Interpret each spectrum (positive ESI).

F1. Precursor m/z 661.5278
vs (> 60 %) at m/z 184.0733 [C5H15NO4P+].
m (5–25 %) at m/z 90.0511 90.0585 398.3030 [C19H45NO5P+] 429.7971.
Annotation: Lipid: SM 31:1;O2 (C36H73N2O6P, [M+H]+). Retention 7.0 min. Collision energy 30.

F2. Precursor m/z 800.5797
vs (> 60 %) at m/z 146.9817 617.4540 [C34H66O7P+].
s (25–60 %) at m/z 184.0732 [C5H15NO4P+].
m (5–25 %) at m/z 86.0963 [C5H12N+] 595.4731 618.4563 741.4471.
w (≤ 5 %) at m/z 311.2589 742.4534.
Annotation: Ion formula C44H83NO9P+; adduct and structure open. Estimated probability 0.91. Retention 7.5 min. Collision energy 30.

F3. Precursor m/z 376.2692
vs (> 60 %) at m/z 88.1119 [C5H14N+] 97.0650 [C6H9O+] 183.0657 [C9H11O4+].
s (25–60 %) at m/z 99.0438 [C5H7O2+].
Annotation: Ion formula C19H38NO6+; adduct and structure open. Estimated probability 0.94. Retention 7.6 min. Collision energy 30.

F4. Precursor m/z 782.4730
vs (> 60 %) at m/z 184.0731.
s (25–60 %) at m/z 185.0766 186.0777.
m (5–25 %) at m/z 86.0964 [C5H12N+] 164.0091 641.4451.
w (≤ 5 %) at m/z 120.9659 187.0820 739.4492.
Annotation: Ion formula C43H70NNaO8P+; adduct and structure open. This ion alone may not settle the call. Estimated probability 0.98. Retention 7.5 min. Collision energy 30.

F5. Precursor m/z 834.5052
vs (> 60 %) at m/z 184.0733 651.4382.
s (25–60 %) at m/z 146.9818 [C2H5NaO4P+].
m (5–25 %) at m/z 652.4429 775.4300 [C44H65NaO8P+].
w (≤ 5 %) at m/z 473.2023 629.4642 834.5124 [C47H74NNaO8P+ precursor].
Annotation: Ion formula C47H74NNaO8P+; adduct and structure open. Likely class: Glycerophospholipids. Estimated probability 0.93. Retention 6.0 min. Collision energy 30.

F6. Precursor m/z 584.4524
vs (> 60 %) at m/z 340.3210 [C21H42NO2+].
s (25–60 %) at m/z 584.4527 [C33H62NO7+ precursor].
m (5–25 %) at m/z 89.0598 123.1168 [C9H15+] 133.0856 283.2636 [C18H35O2+] 341.3234.
w (≤ 5 %) at m/z 81.0699 102.0912 [C5H12NO+] 145.0497 [C6H9O4+] 366.3352 [C23H44NO2+].
Annotation: C33H62NO7+; most likely C33H61NO7 as [M+H]+. No structure assigned. Likely class: Fatty Acyls. Estimated probability 0.91. Retention 7.3 min. Collision energy 30.
Chance of each structure for C33H61NO7 [M+H]+: CCCCCCCCCCCCCCCC(=O)OCCN1C(C)(C)CC(OC(=O)CCC(=O)OCCO)CC1(C)C (in silico) 0.19 | other 0.81

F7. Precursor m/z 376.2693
vs (> 60 %) at m/z 88.1121 [C5H14N+] 99.0443 [C5H7O2+].
s (25–60 %) at m/z 113.0598 [C6H9O2+] 269.0710.
Annotation: Ion formula C19H38NO6+; adduct and structure open. Estimated probability 0.94. Retention 6.4 min. Collision energy 30.

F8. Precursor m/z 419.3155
vs (> 60 %) at m/z 59.0603 71.0856 [C5H11+] 85.1012 [C6H13+] 149.0236 [C8H5O3+].
s (25–60 %) at m/z 57.0698 [C4H9+] 74.9177 86.8806 123.0418 246.7919.
Annotation: C26H43O4+; most likely C26H42O4 as [M+H]+. No structure assigned. Likely class: Benzene and substituted derivatives. Estimated probability 0.93. Retention 6.3 min. Collision energy 30.
Chance of each structure for C26H42O4 [M+H]+: Maxacalcitol, C=C1C(=CC=C2CCCC3(C)C2CCC3C(C)OCCC(C)(C)O)CC(O)CC1O 0.30 | Diisononyl phthalate, CC(C)CCCCCCOC(=O)c1ccccc1C(=O)OCCCCCCC(C)C 0.18 | Bis(3,5,5-trimethylhexyl) phthalate, CC(CCOC(=O)c1ccccc1C(=O)OCCC(C)CC(C)(C)C)CC(C)(C)C 0.07 | Octyl decyl phthalate, CCCCCCCCCCOC(=O)c1ccccc1C(=O)OCCCCCCCC 0.03 | CC(C)CCCCCCCOC(=O)c1ccccc1C(=O)OCCCCCC(C)C 0.03 | other 0.39

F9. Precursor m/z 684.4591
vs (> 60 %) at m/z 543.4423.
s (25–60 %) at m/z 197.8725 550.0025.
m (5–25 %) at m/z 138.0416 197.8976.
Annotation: Level 3: PE 32:4 | C37H66NO8P | [M+H]+. Retention 7.3 min. Collision energy 30.

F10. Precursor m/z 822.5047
vs (> 60 %) at m/z 184.0733.
m (5–25 %) at m/z 86.0963 [C5H12N+] 146.9818 [C2H5NaO4P+] 639.4295.
Annotation: Ion formula C46H74NNaO8P+; adduct and structure open. Likely class: Glycerophospholipids. Estimated probability 0.98. Retention 6.3 min. Collision energy 30.

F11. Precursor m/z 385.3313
vs (> 60 %) at m/z 143.0702 [C7H11O3+].
s (25–60 %) at m/z 97.0650 [C6H9O+].
m (5–25 %) at m/z 57.0695 [C4H9+] 71.0855 [C5H11+] 115.0756 [C6H11O2+] 186.8161 269.2147.
Annotation: C23H45O4+; most likely C23H44O4 as [M+H]+. No structure assigned. Estimated probability 0.94. Retention 6.5 min. Collision energy 30.
Chance of each structure for C23H44O4 [M+H]+: bis(2-ethylhexyl) heptanedioate, CCCCC(CC)COC(=O)CCCCCC(=O)OCC(CC)CCCC 0.13 | bis(2-ethylhexyl) 3-methylhexanedioate, CCCCC(CC)COC(=O)CCC(C)CC(=O)OCC(CC)CCCC 0.03 | other 0.84

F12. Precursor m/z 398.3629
vs (> 60 %) at m/z 83.0853 [C6H11+] 95.0853 [C7H11+] 109.1013 [C8H13+].
s (25–60 %) at m/z 57.0700 [C4H9+] 69.0700 [C5H9+] 81.0700 [C6H9+] 85.1013 [C6H13+] 96.0886 97.1011 [C7H13+] 110.1045 111.1168 [C8H15+] 123.1169 [C9H15+] 338.3400 362.3863.
m (5–25 %) at m/z 58.9613 71.0855 [C5H11+] 82.0734 84.0886 109.1095 151.1488 [C11H19+] 335.8290.
Annotation: Ion formula C24H48NO3+; adduct and structure open. Estimated probability 1.00. Retention 7.3 min. Collision energy 30.

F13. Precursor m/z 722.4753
vs (> 60 %) at m/z 297.2423 [C18H33O3+] 581.4564 [C38H61O4+].
m (5–25 %) at m/z 81.0697 [C6H9+] 83.0854 [C6H11+] 91.0542 [C7H7+] 93.0697 [C7H9+] 95.0854 [C7H11+] 97.0650 [C6H9O+] 97.1010 [C7H13+] 107.0857 [C8H11+] 109.1011 [C8H13+] 117.0698 [C9H9+] 119.0854 [C9H11+] 121.1007 [C9H13+] 123.1165 [C9H15+] 131.0858 [C10H11+] 135.1172 [C10H15+] 145.1017 [C11H13+] 149.1332 184.0731 [C5H15NO4P+] 328.2626 [C22H34NO+] 582.4554 668.5202.
Annotation: Ion formula C40H69NO8P+; adduct and structure open. Likely class: Glycerophospholipids. Estimated probability 1.00. Retention 7.5 min. Collision energy 30.

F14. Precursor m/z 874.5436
vs (> 60 %) at m/z 597.4891 [C42H63NO+•].
s (25–60 %) at m/z 184.0737 [C5H15NO4P+] 313.2740 [C19H37O3+].
m (5–25 %) at m/z 137.1834 207.1121 590.4857.
Annotation: The ion is best explained as C45H81NO13P+. Retention 7.4 min. Collision energy 30.

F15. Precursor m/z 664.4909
vs (> 60 %) at m/z 184.0733 [C5H15NO4P+].
w (≤ 5 %) at m/z 83.9174 295.8164 496.2747 600.5118.
Annotation: Level 3: PC 27:0 | C35H70NO8P | [M+H]+. Only the total of carbons and double bonds is known. Retention 7.1 min. Collision energy 30.

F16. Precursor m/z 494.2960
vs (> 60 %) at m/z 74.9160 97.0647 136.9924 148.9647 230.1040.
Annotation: Unknown. Retention 5.5 min. Collision energy 30.

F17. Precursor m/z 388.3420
vs (> 60 %) at m/z 129.0544 [C6H9O3+].
s (25–60 %) at m/z 147.0650 [C6H11O4+].
m (5–25 %) at m/z 57.0698 [C4H9+ (piece *CCCC)] 71.0855 [C5H11+] 88.1118 101.0597 [C5H9O2+] 111.0435 [C6H7O2+].
w (≤ 5 %) at m/z 100.9193 139.1133 208.0391 221.1804 227.2471.
Annotation: Di(2-ethylhexyl) adipate, CCCCC(CC)COC(=O)CCCCC(=O)OCC(CC)CCCC; C22H42O4, [M+NH4]+. No standard was run. Likely class: Fatty Acyls. Estimated probability 0.91. Retention 5.6 min. Collision energy 30.
Chance of each structure for C22H42O4 [M+NH4]+: Di(2-ethylhexyl) adipate, CCCCC(CC)COC(=O)CCCCC(=O)OCC(CC)CCCC 0.91 | other 0.09

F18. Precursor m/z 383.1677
vs (> 60 %) at m/z 57.0698 [C4H9+] 71.0856 [C5H11+] 83.0850 [C6H11+] 95.0851 [C7H11+] 120.0127 234.7321.
Annotation: Ion formula C17H28NaO8+; adduct and structure open. This ion alone may not settle the call. Estimated probability 0.93. Retention 6.3 min. Collision energy 30.

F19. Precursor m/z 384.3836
vs (> 60 %) at m/z 100.1119 [C6H14N+].
s (25–60 %) at m/z 88.1121 [C5H14N+] 284.2967.
m (5–25 %) at m/z 96.0247 102.1275 [C6H16N+] 123.0414 215.0261 366.3732 [C24H48NO+] 384.3855 [C24H50NO2+ precursor].
Annotation: C24H50NO2+; most likely C24H49NO2 as [M+H]+. No structure assigned. Likely class: Fatty Acyls. Estimated probability 0.86. Retention 6.8 min. Collision energy 30.

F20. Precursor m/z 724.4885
vs (> 60 %) at m/z 146.9816 [C2H5NaO4P+].
s (25–60 %) at m/z 519.4507 541.4257 [C35H57O4+].
m (5–25 %) at m/z 349.3211.
Annotation: C38H72NNaO8P+; most likely C38H72NO8P as [M+Na]+. No structure assigned. Estimated probability 0.90. Retention 7.1 min. Collision energy 30.

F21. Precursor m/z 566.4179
vs (> 60 %) at m/z 104.1073 [C5H14NO+] 184.0727 [C5H15NO4P+].
m (5–25 %) at m/z 99.0441 [C5H7O2+] 566.4214 [C29H61NO7P+ precursor].
Annotation: Ion formula C29H61NO7P+; adduct and structure open. Likely class: Glycerophospholipids. Estimated probability 0.99. Retention 5.6 min. Collision energy 30.

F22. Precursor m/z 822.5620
vs (> 60 %) at m/z 184.0732.
w (≤ 5 %) at m/z 86.0962 [C5H12N+] 822.5633 [C44H82NNaO9P+ precursor].
Annotation: Ion formula C44H82NNaO9P+; adduct and structure open. Likely class: Glycerophospholipids. This ion alone may not settle the call. Estimated probability 0.94. Retention 7.0 min. Collision energy 30.

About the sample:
Sample origin: Caenorhabditis elegans
Acquired on: Thermo Orbitrap ID-X Tribrid
Time: day 1 adult
Genotype: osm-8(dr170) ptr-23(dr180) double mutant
Material: whole worms (day 1 adults)
Medium: NGM plates with OP50, 51 mM NaCl
Method: positive mode lipidomics, C18
Run details: sample source: C.Elegans tissue
Dataset: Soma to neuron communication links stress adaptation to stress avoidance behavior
